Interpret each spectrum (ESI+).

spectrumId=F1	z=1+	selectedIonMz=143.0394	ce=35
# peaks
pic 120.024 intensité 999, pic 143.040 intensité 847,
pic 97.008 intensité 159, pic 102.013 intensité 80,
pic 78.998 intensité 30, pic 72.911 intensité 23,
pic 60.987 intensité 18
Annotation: Unknown. RT 21.7 min.

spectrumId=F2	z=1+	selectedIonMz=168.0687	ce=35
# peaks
pic 168.069 intensité 999 "C5H14NO3S+ (precursor)", pic 123.011 intensité 135 "C3H7O3S+ loss of C2H7N",
pic 127.123 intensité 72, pic 107.861 intensité 59
Annotation: The ion is C5H14NO3S+. May be an in-source fragment. RT 21.9 min.

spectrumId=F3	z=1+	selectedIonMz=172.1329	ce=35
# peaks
pic 109.101 intensité 999 "C8H13+ loss of CH5NO2", pic 67.055 intensité 487 "C5H7+ loss of C4H11NO2",
pic 119.086 intensité 69 "C9H11+ loss of 2 H2O + NH3", pic 155.106 intensité 64 "C9H15O2+ loss of NH3",
pic 83.086 intensité 60 "C6H11+ loss of C3H7NO2", pic 95.086 intensité 60 "C7H11+ loss of C2H7NO2",
pic 81.071 intensité 45 "C6H9+ loss of C3H9NO2", pic 137.096 intensité 44 "C9H13O+ loss of H2O + NH3",
pic 111.081 intensité 34, pic 71.050 intensité 31,
pic 126.111 intensité 29, pic 93.070 intensité 28,
pic 59.050 intensité 24, pic 69.071 intensité 22,
pic 91.055 intensité 20, pic 154.123 intensité 14,
pic 172.132 intensité 14 "C9H18NO2+ (precursor)", pic 126.092 intensité 13,
pic 85.065 intensité 13
Annotation: The ion is C9H18NO2+. RT 23.1 min.

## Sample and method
Organism or sample type: Mus musculus
Acquired on: Thermo Q Exactive Orbitrap
Study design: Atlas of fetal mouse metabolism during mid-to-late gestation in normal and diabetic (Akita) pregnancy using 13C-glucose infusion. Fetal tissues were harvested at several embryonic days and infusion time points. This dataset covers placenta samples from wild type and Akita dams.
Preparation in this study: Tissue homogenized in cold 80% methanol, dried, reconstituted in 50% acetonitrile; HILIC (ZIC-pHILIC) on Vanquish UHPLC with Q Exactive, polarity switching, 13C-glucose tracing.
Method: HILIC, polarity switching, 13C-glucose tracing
Material: placenta
Genotype: wild type
Sample: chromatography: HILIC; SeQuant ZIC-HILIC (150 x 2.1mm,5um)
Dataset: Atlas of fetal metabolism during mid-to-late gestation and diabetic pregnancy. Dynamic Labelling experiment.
